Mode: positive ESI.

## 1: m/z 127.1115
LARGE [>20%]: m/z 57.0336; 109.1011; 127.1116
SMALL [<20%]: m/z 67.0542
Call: Likely formula C8H14O ([M+H]+, ion C8H15O+). Class: Organooxygen compounds. (p = 0.87). tR 4.4 min.
Candidates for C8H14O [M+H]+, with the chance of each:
  octenal, CCCCCC=CC=O, p=48%
  oct-6-en-3-one, CC=CCCC(=O)CC, p=7%
  5-methylhept-2-enal, CCC(C)CC=CC=O, p=3%
  other, p=42%
Assigned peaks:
  57.0336 = C3H5O+ loss of C5H10
  67.0542 = C5H7+ loss of C3H8O
  109.1011 = C8H13+ loss of H2O
  127.1116 = C8H15O+ (precursor)

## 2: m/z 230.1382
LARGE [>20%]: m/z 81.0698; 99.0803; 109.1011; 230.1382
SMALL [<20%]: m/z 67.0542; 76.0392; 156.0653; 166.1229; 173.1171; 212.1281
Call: The ion is C11H20NO4+. Class: Carboxylic acids and derivatives. (p = 1.00). tR 4.4 min.
Assigned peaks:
  67.0542 = C5H7+
  76.0392 = C2H6NO2+
  81.0698 = C6H9+
  99.0803 = C6H11O+
  109.1011 = C8H13+
  156.0653 = C7H10NO3+ loss of C4H10O
  166.1229 = C10H16NO+ loss of CH2O2 + H2O
  173.1171 = C9H17O3+ loss of C2H3NO
  212.1281 = C11H18NO3+ loss of H2O
  230.1382 = C11H20NO4+ (precursor)

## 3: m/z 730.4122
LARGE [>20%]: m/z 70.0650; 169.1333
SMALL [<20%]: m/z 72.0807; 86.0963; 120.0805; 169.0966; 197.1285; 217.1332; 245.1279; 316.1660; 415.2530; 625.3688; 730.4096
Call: Likely formula C36H55N7O9 ([M+H]+, ion C36H56N7O9+). (p = 0.99). tR 4.4 min.
Assigned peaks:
  70.0650 = C4H8N+
  72.0807 = C4H10N+
  86.0963 = C5H12N+
  120.0805 = C8H10N+
  169.0966 = C8H13N2O2+
  169.1333 = C9H17N2O+
  197.1285 = C10H17N2O2+
  217.1332 = C13H17N2O+
  245.1279 = C14H17N2O2+
  316.1660 = C17H22N3O3+
  625.3688 = C33H49N6O6+
  730.4096 = C36H56N7O9+ (precursor)

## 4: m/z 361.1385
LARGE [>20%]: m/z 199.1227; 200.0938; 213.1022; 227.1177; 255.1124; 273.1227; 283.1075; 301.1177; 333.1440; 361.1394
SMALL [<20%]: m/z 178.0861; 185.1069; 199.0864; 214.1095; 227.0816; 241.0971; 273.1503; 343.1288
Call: Likely formula C18H20N2O6 ([M+H]+, ion C18H21N2O6+). (p = 0.95). tR 4.4 min.
Candidates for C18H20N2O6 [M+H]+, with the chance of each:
  CC1=C(CCC(=O)O)C(=Cc2[nH]c(C=O)c(C)c2CCC(=O)O)NC1=O (in silico), p=9%
  Cc1c(-c2[nH]c(C=O)c(CCC(=O)O)c2C)[nH]c(C=O)c1CCC(=O)O (in silico), p=3%
  Cc1c(C=O)[nH]c(-c2[nH]c(C=O)c(C)c2CCC(=O)O)c1CCC(=O)O (in silico), p=3%
  other, p=85%
Assigned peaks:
  178.0861 = C10H12NO2+
  185.1069 = C12H13N2+
  199.0864 = C12H11N2O+
  199.1227 = C13H15N2+
  200.0938 = C12H12N2O+•
  213.1022 = C13H13N2O+
  214.1095 = C13H14N2O+•
  227.0816 = C13H11N2O2+
  227.1177 = C14H15N2O+
  241.0971 = C14H13N2O2+
  255.1124 = C15H15N2O2+
  273.1227 = C15H17N2O3+ loss of C3H4O3
  283.1075 = C16H15N2O3+ loss of C2H6O3
  301.1177 = C16H17N2O4+ loss of C2H4O2
  333.1440 = C17H21N2O5+ loss of CO
  343.1288 = C18H19N2O5+ loss of H2O
  361.1394 = C18H21N2O6+ (precursor)

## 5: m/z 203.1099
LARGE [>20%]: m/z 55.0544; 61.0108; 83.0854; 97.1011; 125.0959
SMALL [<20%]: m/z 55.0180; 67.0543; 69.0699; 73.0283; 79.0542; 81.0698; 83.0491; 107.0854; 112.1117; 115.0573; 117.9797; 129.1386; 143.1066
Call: The ion is C10H19O2S+. (p = 0.98). tR 4.5 min.
Assigned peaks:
  55.0180 = C3H3O+
  55.0544 = C4H7+
  61.0108 = C2H5S+
  67.0543 = C5H7+
  69.0699 = C5H9+
  73.0283 = C3H5O2+
  79.0542 = C6H7+
  81.0698 = C6H9+
  83.0491 = C5H7O+
  83.0854 = C6H11+
  97.1011 = C7H13+
  107.0854 = C8H11+ loss of C2H8O2S
  115.0573 = C6H11S+ loss of C4H8O2
  125.0959 = C8H13O+ loss of C2H6OS
  143.1066 = C8H15O2+ loss of C2H4S

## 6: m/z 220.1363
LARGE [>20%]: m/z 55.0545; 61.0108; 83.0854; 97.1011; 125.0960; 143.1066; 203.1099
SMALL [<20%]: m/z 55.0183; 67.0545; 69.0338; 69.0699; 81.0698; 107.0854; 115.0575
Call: The ion is C10H22NO2S+. (p = 0.96). tR 4.5 min.
Assigned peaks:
  55.0183 = C3H3O+
  55.0545 = C4H7+
  61.0108 = C2H5S+
  67.0545 = C5H7+
  69.0338 = C4H5O+
  69.0699 = C5H9+
  81.0698 = C6H9+
  83.0854 = C6H11+
  97.1011 = C7H13+
  107.0854 = C8H11+
  115.0575 = C6H11S+
  125.0960 = C8H13O+ loss of C2H9NOS
  143.1066 = C8H15O2+ loss of C2H7NS
  203.1099 = C10H19O2S+ loss of NH3

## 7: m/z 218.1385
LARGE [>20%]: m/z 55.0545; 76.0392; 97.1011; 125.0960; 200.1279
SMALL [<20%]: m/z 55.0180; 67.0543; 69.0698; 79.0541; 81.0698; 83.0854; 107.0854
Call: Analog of 3-hydroxynonanoyl glycine (CCCCCCC(O)CC(=O)NCC(=O)O); mass difference -14.0157, -CH2. (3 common, 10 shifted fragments) Ion C10H20NO4+, neutral C10H19NO4. Likely change: one CH2 fewer (demethylated form or lower homolog). tR 4.5 min.
Assigned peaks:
  55.0180 = C3H3O+
  55.0545 = C4H7+
  67.0543 = C5H7+
  69.0698 = C5H9+
  76.0392 = C2H6NO2+
  79.0541 = C6H7+
  81.0698 = C6H9+
  83.0854 = C6H11+
  97.1011 = C7H13+
  107.0854 = C8H11+
  125.0960 = C8H13O+ loss of C2H7NO3
  200.1279 = C10H18NO3+ loss of H2O

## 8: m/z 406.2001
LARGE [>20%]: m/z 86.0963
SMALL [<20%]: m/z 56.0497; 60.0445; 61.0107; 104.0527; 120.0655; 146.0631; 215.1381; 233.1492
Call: Likely formula C17H31N3O6S ([M+H]+, ion C17H32N3O6S+). (p = 1.00). tR 4.6 min.
Candidates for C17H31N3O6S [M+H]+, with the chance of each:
  COC(=O)C(CO)NC(=O)C(CC(C)C)NC(=O)C(CCSC)NC(C)=O (in silico), p=17%
  other, p=83%
Assigned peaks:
  56.0497 = C3H6N+
  60.0445 = C2H6NO+
  61.0107 = C2H5S+
  86.0963 = C5H12N+
  104.0527 = C4H10NS+
  120.0655 = C4H10NO3+
  146.0631 = C6H12NOS+
  215.1381 = C10H19N2O3+
  233.1492 = C10H21N2O4+

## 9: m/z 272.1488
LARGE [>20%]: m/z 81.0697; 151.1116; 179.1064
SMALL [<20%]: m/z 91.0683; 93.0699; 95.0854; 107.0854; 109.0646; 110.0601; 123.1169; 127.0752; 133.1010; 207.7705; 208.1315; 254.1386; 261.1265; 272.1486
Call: Likely formula C13H21NO5 ([M+H]+, ion C13H22NO5+). (p = 0.86). tR 4.6 min.
Assigned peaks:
  81.0697 = C6H9+
  93.0699 = C7H9+
  95.0854 = C7H11+
  107.0854 = C8H11+
  109.0646 = C7H9O+
  110.0601 = C6H8NO+
  123.1169 = C9H15+
  127.0752 = C7H11O2+
  133.1010 = C10H13+
  151.1116 = C10H15O+
  179.1064 = C11H15O2+ loss of C2H7NO3
  254.1386 = C13H20NO4+ loss of H2O
  272.1486 = C13H22NO5+ (precursor)

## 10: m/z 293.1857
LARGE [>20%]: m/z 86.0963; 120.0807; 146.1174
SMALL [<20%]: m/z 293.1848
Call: Likely formula C16H24N2O3 ([M+H]+, ion C16H25N2O3+). Class: Carboxylic acids and derivatives. (p = 1.00). tR 4.6 min.
Candidates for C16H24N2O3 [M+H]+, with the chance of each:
  COC(=O)C(CC(C)C)NC(=O)C(N)Cc1ccccc1, p=46%
  COC(=O)C(Cc1ccccc1)NC(=O)C(N)CC(C)C, p=7%
  CCC(C)C(NC(=O)C(N)Cc1ccccc1)C(=O)OC (in silico), p=3%
  other, p=44%
Assigned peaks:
  86.0963 = C5H12N+
  120.0807 = C8H10N+
  146.1174 = C7H16NO2+
  293.1848 = C16H25N2O3+ (precursor)

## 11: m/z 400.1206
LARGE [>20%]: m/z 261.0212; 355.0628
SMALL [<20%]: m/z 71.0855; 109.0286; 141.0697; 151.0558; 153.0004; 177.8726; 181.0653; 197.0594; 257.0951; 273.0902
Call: Ion formula probably C21H22NO5S+. (p = 0.77). tR 4.6 min.
Assigned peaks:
  71.0855 = C5H11+
  109.0286 = C6H5O2+
  141.0697 = C11H9+
  153.0004 = C7H5O2S+
  181.0653 = C13H9O+
  197.0594 = C13H9O2+
  257.0951 = C19H13O+
  261.0212 = C13H9O4S+
  273.0902 = C19H13O2+
  355.0628 = C19H15O5S+ loss of C2H7N

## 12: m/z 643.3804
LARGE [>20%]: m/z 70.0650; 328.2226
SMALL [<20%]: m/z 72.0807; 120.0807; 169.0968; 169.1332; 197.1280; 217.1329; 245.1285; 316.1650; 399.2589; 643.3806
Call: Likely formula C33H50N6O7 ([M+H]+, ion C33H51N6O7+). (p = 1.00). tR 4.6 min.
Assigned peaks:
  70.0650 = C4H8N+
  72.0807 = C4H10N+
  120.0807 = C8H10N+
  169.0968 = C8H13N2O2+
  169.1332 = C9H17N2O+
  197.1280 = C10H17N2O2+
  217.1329 = C13H17N2O+
  245.1285 = C14H17N2O2+
  316.1650 = C17H22N3O3+
  328.2226 = C16H30N3O4+
  399.2589 = C19H35N4O5+
  643.3806 = C33H51N6O7+ (precursor)

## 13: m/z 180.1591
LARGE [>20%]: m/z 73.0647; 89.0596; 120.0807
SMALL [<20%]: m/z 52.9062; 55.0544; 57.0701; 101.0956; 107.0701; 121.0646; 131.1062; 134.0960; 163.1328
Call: Likely formula C8H18O3 ([M+NH4]+, ion C8H22NO3+). (p = 0.99). tR 4.7 min.
Candidates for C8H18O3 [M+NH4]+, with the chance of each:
  1-methoxy-3-(3-methoxypropoxy)propane, COCCCOCCCOC, p=7%
  CCCCOCCOCOC (in silico), p=5%
  other, p=88%
Assigned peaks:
  55.0544 = C4H7+
  57.0701 = C4H9+
  73.0647 = C4H9O+
  89.0596 = C4H9O2+ loss of C4H13NO
  101.0956 = C6H13O+ loss of C2H9NO2
  107.0701 = C4H11O3+ loss of C4H11N
  131.1062 = C7H15O2+ loss of CH7NO
  163.1328 = C8H19O3+ loss of NH3

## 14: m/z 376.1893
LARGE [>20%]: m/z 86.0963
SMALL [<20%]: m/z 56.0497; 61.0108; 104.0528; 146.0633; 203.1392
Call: Likely formula C16H29N3O5S ([M+H]+, ion C16H30N3O5S+). (p = 0.99). tR 4.7 min.
Candidates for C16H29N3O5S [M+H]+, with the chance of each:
  CSCCC(NC(C)=O)C(=O)NC(CC(C)C)C(=O)NC(C)C(=O)O (in silico), p=10%
  COC(=O)CNC(=O)C(CC(C)C)NC(=O)C(CCSC)NC(C)=O (in silico), p=4%
  other, p=86%
Assigned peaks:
  56.0497 = C3H6N+
  61.0108 = C2H5S+
  86.0963 = C5H12N+
  104.0528 = C4H10NS+
  146.0633 = C6H12NOS+
  203.1392 = C9H19N2O3+

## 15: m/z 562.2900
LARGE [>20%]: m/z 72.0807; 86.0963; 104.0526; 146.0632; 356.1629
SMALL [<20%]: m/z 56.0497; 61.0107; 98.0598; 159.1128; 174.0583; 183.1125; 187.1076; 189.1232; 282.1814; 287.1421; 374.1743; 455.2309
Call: Likely formula C24H43N5O8S ([M+H]+, ion C24H44N5O8S+). (p = 1.00). tR 4.7 min.
Candidates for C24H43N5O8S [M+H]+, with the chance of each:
  CSCCC(NC(C)=O)C(=O)NC(CC(C)C)C(=O)NC(CO)C(=O)NC(C(=O)NC(C)C(=O)O)C(C)C (in silico), p=16%
  other, p=84%
Assigned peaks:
  56.0497 = C3H6N+
  61.0107 = C2H5S+
  72.0807 = C4H10N+
  86.0963 = C5H12N+
  98.0598 = C5H8NO+
  104.0526 = C4H10NS+
  146.0632 = C6H12NOS+
  159.1128 = C7H15N2O2+
  174.0583 = C7H12NO2S+
  183.1125 = C9H15N2O2+
  187.1076 = C8H15N2O3+
  189.1232 = C8H17N2O3+
  282.1814 = C14H24N3O3+
  356.1629 = C16H26N3O4S+
  374.1743 = C16H28N3O5S+
  455.2309 = C21H35N4O5S+

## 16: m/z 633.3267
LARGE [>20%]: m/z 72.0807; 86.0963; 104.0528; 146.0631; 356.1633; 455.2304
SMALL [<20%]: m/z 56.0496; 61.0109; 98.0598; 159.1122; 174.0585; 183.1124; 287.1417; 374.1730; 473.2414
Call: Likely formula C27H48N6O9S ([M+H]+, ion C27H49N6O9S+). (p = 0.95). tR 4.7 min.
Candidates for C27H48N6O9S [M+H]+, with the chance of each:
  CSCCC(NC(C)=O)C(=O)NC(CC(C)C)C(=O)NC(CO)C(=O)NC(C(=O)NC(C)C(=O)NC(C)C(=O)O)C(C)C (in silico), p=11%
  other, p=89%
Assigned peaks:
  56.0496 = C3H6N+
  61.0109 = C2H5S+
  72.0807 = C4H10N+
  86.0963 = C5H12N+
  98.0598 = C5H8NO+
  104.0528 = C4H10NS+
  146.0631 = C6H12NOS+
  159.1122 = C7H15N2O2+
  174.0585 = C7H12NO2S+
  183.1124 = C9H15N2O2+
  356.1633 = C16H26N3O4S+
  374.1730 = C16H28N3O5S+
  473.2414 = C21H37N4O6S+

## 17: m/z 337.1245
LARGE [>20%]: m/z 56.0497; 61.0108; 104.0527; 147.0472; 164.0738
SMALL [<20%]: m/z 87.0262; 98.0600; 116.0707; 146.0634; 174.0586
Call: Likely formula C13H24N2O4S2 ([M+H]+, ion C13H25N2O4S2+). (p = 1.00). tR 4.8 min.
Candidates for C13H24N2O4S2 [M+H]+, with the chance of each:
  COC(=O)C(CCSC)NC(=O)C(CCSC)NC(C)=O (in silico), p=20%
  other, p=80%
Assigned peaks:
  56.0497 = C3H6N+
  61.0108 = C2H5S+
  87.0262 = C4H7S+
  98.0600 = C5H8NO+
  104.0527 = C4H10NS+
  116.0707 = C5H10NO2+
  146.0634 = C6H12NOS+
  147.0472 = C6H11O2S+
  164.0738 = C6H14NO2S+
  174.0586 = C7H12NO2S+

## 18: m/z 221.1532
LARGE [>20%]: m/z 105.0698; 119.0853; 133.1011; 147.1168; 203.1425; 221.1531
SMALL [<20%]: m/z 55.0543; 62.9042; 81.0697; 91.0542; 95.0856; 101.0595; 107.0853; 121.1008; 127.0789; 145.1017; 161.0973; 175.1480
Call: The ion is C14H21O2+. (p = 1.00). tR 4.8 min.
Assigned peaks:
  55.0543 = C4H7+
  81.0697 = C6H9+
  91.0542 = C7H7+
  95.0856 = C7H11+
  101.0595 = C5H9O2+
  105.0698 = C8H9+
  107.0853 = C8H11+
  119.0853 = C9H11+
  121.1008 = C9H13+
  133.1011 = C10H13+ loss of C4H8O2
  145.1017 = C11H13+ loss of C3H8O2
  147.1168 = C11H15+ loss of C3H6O2
  175.1480 = C13H19+ loss of CH2O2
  203.1425 = C14H19O+ loss of H2O
  221.1531 = C14H21O2+ (precursor)

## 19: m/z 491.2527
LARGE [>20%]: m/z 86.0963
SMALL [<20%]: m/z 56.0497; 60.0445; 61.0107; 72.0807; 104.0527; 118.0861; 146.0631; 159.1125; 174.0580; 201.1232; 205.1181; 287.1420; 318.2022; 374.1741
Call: Likely formula C21H38N4O7S ([M+H]+, ion C21H39N4O7S+). (p = 0.99). tR 4.8 min.
Candidates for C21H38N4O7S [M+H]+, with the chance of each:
  CSCCC(NC(C)=O)C(=O)NC(CC(C)C)C(=O)NC(CO)C(=O)NC(C(=O)O)C(C)C (in silico), p=17%
  other, p=83%
Assigned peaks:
  56.0497 = C3H6N+
  60.0445 = C2H6NO+
  61.0107 = C2H5S+
  72.0807 = C4H10N+
  86.0963 = C5H12N+
  104.0527 = C4H10NS+
  118.0861 = C5H12NO2+
  146.0631 = C6H12NOS+
  159.1125 = C7H15N2O2+
  174.0580 = C7H12NO2S+
  201.1232 = C9H17N2O3+
  205.1181 = C8H17N2O4+
  287.1420 = C13H23N2O3S+
  318.2022 = C14H28N3O5+
  374.1741 = C16H28N3O5S+

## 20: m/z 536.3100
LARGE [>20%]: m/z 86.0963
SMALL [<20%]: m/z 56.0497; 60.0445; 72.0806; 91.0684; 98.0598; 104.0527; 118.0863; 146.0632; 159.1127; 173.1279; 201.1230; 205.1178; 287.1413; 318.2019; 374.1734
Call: Likely formula C23H42N4O7S ([M+NH4]+, ion C23H46N5O7S+). (p = 0.94). tR 4.8 min.
Assigned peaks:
  56.0497 = C3H6N+
  60.0445 = C2H6NO+
  72.0806 = C4H10N+
  86.0963 = C5H12N+
  98.0598 = C5H8NO+
  104.0527 = C4H10NS+
  118.0863 = C5H12NO2+
  146.0632 = C6H12NOS+
  159.1127 = C7H15N2O2+
  173.1279 = C8H17N2O2+
  201.1230 = C9H17N2O3+
  205.1178 = C8H17N2O4+
  318.2019 = C14H28N3O5+
  374.1734 = C16H28N3O5S+

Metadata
Species: Mus musculus
MS platform: Q Exactive
Sample metadata: material: kidney; extract: 70% methanol; genotype: Baat knockout
Dataset: BAAT knockout mouse metabolome
Tags: Mouse, bile acid, BAAT
